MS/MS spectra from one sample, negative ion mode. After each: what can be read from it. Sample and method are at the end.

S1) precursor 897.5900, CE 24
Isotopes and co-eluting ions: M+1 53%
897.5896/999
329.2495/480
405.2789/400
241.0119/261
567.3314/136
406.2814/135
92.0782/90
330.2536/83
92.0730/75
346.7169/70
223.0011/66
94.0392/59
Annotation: The ion is C49H86O12P-. Likely class: Glycerophospholipids. (p = 1.00). RT = 11.5 min.
Peaks: 897.5896 = C49H86O12P- (precursor) | 567.3314 = C27H52O10P- | 405.2789 = C21H42O5P- | 329.2495 = C22H33O2- | 241.0119 = C6H10O8P- | 223.0011 = C6H8O7P-

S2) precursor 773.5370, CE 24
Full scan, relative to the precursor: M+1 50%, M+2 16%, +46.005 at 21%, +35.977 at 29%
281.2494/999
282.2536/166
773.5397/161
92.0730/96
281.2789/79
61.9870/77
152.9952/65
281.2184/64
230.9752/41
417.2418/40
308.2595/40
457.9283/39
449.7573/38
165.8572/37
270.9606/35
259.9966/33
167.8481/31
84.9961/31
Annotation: Lipid: PG 18:1_18:1 (C42H79O10P, [M-H]-). Double-bond positions are not determined. RT = 11.3 min.
Peaks: 773.5397 = C42H78O10P- (precursor) | 417.2418 = C21H38O6P- | 281.2494 = C18H33O2- | 152.9952 = C3H6O5P-

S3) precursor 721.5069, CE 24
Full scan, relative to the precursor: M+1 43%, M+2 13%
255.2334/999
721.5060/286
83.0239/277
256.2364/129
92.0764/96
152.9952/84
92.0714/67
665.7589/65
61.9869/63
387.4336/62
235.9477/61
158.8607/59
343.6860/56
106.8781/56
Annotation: Lipid: PG 16:0_16:0 (C38H75O10P, [M-H]-). RT = 11.3 min.
Peaks: 721.5060 = C38H74O10P- (precursor) | 255.2334 = C16H31O2- | 152.9952 = C3H6O5P-

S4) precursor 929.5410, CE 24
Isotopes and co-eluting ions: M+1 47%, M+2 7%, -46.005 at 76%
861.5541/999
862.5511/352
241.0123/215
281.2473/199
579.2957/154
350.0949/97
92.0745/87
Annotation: The ion is C46H83NaO15P-. Likely class: Glycerophospholipids. Another ion of the same compound would help confirm this. (p = 0.97). RT = 11.2 min.
Peaks: 861.5541 = C45H82O13P- (CHNaO2 lost) | 579.2957 = C27H48O11P- | 281.2473 = C16H34NaO2-

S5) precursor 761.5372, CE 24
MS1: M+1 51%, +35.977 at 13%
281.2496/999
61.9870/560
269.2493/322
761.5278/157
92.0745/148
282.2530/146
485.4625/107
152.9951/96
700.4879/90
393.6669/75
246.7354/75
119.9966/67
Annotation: phosphatidylglycerol (or its isomer BMP); PG 17:0_18:1; C41H79O10P; [M-H]-. Double-bond positions are not determined. RT = 11.5 min.
Peaks: 761.5278 = C41H78O10P- (precursor) | 281.2496 = C18H33O2- | 269.2493 = C17H33O2-

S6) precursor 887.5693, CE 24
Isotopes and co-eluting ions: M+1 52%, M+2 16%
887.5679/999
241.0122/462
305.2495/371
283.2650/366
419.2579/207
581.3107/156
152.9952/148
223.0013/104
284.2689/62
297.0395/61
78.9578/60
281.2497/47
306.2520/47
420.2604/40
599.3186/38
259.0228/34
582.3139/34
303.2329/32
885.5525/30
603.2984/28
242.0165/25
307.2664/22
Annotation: [M-H]- of PI 18:0_20:3, C47H85O13P (rule-based lipid annotation). RT = 11.5 min.
Peaks: 887.5679 = C47H84O13P- (precursor) | 581.3107 = C27H50O11P- | 419.2579 = C21H40O6P- | 305.2495 = C20H33O2- | 303.2329 = C20H31O2- | 297.0395 = C9H14O9P- | 283.2650 = C18H35O2- | 281.2497 = C18H33O2- | 259.0228 = C6H12O9P- | 241.0122 = C6H10O8P- | 223.0013 = C6H8O7P- | 152.9952 = C3H6O5P-

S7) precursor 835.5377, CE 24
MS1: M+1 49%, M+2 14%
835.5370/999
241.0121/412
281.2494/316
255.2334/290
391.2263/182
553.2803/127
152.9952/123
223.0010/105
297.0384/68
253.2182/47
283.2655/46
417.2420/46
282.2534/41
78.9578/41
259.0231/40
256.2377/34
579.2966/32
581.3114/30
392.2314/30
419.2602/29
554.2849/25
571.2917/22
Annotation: Lipid: PI 16:0_18:1 (C43H81O13P, [M-H]-). RT = 11.3 min.
Peaks: 835.5370 = C43H80O13P- (precursor) | 581.3114 = C27H50O11P- | 579.2966 = C27H48O11P- | 571.2917 = C25H48O12P- | 553.2803 = C25H46O11P- | 419.2602 = C28H35O3- | 417.2420 = C21H38O6P- | 391.2263 = C19H36O6P- | 297.0384 = C9H14O9P- | 283.2655 = C18H35O2- | 281.2494 = C18H33O2- | 259.0231 = C6H12O9P- | 255.2334 = C16H31O2- | 253.2182 = C16H29O2- | 241.0121 = C6H10O8P- | 223.0010 = C6H8O7P- | 152.9952 = C3H6O5P-

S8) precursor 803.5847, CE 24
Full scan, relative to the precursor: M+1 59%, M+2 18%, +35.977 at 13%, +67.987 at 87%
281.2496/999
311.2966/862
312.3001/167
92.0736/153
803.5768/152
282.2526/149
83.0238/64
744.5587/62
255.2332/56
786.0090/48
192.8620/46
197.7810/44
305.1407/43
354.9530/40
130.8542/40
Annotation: C44H84O10P-; most likely C44H85O10P as [M-H]-. No structure assigned. Likely class: Glycerophospholipids. (p = 0.95). RT = 11.5 min.
Peaks: 803.5768 = C44H84O10P- (precursor) | 311.2966 = C20H39O2- | 305.1407 = C17H21O5- | 281.2496 = C18H33O2- | 255.2332 = C16H31O2-

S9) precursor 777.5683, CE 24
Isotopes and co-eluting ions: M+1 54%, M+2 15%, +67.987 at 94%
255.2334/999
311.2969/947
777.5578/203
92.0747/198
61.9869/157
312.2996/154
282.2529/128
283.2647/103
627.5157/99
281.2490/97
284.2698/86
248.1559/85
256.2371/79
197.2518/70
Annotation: The ion is C42H82O10P-. Likely class: Glycerophospholipids. (p = 0.97). RT = 11.5 min.
Peaks: 777.5578 = C42H82O10P- (precursor) | 311.2969 = C20H39O2- | 283.2647 = C18H35O2- | 281.2490 = C18H33O2- | 255.2334 = C16H31O2-

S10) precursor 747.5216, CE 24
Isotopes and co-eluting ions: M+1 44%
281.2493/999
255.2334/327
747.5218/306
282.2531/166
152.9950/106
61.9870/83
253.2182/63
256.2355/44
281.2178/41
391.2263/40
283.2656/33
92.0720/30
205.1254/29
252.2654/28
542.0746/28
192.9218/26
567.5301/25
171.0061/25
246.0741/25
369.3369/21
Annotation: Lipid: PG 16:0_18:1 (C40H77O10P, [M-H]-). RT = 11.4 min.
Peaks: 747.5218 = C40H76O10P- (precursor) | 391.2263 = C19H36O6P- | 281.2493 = C18H33O2- | 255.2334 = C16H31O2- | 253.2182 = C16H29O2-

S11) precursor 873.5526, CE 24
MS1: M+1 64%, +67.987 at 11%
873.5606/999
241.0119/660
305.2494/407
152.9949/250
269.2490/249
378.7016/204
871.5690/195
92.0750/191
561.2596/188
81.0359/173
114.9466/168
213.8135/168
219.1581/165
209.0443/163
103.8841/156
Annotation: Head-group and chain ions give phosphatidylinositol: PI 17:0_20:3, C46H83O13P, [M-H]-. RT = 11.3 min.
Peaks: 873.5606 = C46H82O13P- (precursor) | 305.2494 = C20H33O2- | 269.2490 = C17H33O2- | 241.0119 = C6H10O8P-

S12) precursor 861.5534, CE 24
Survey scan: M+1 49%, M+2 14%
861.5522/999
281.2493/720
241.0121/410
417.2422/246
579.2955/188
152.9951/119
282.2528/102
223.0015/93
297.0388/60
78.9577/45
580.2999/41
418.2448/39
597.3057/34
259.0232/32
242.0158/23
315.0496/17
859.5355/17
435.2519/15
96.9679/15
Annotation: Lipid: PI 18:1_18:1 (C45H83O13P, [M-H]-). RT = 11.2 min.
Peaks: 861.5522 = C45H82O13P- (precursor) | 597.3057 = C27H50O12P- | 579.2955 = C27H48O11P- | 417.2422 = C21H38O6P- | 297.0388 = C9H14O9P- | 281.2493 = C18H33O2- | 259.0232 = C6H12O9P- | 241.0121 = C6H10O8P- | 223.0015 = C6H8O7P-

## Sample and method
Source: Homo sapiens
MS platform: Thermo Q Exactive Orbitrap
Run details: material: cultured cells; genotype: IFITM3 overexpression; strain: THP1; chromatography: Reversed phase; ACQUITY UPLC HSS T3 (150 x 2.1mm,1.8um); group: THP1 Oe-IFITM3
Data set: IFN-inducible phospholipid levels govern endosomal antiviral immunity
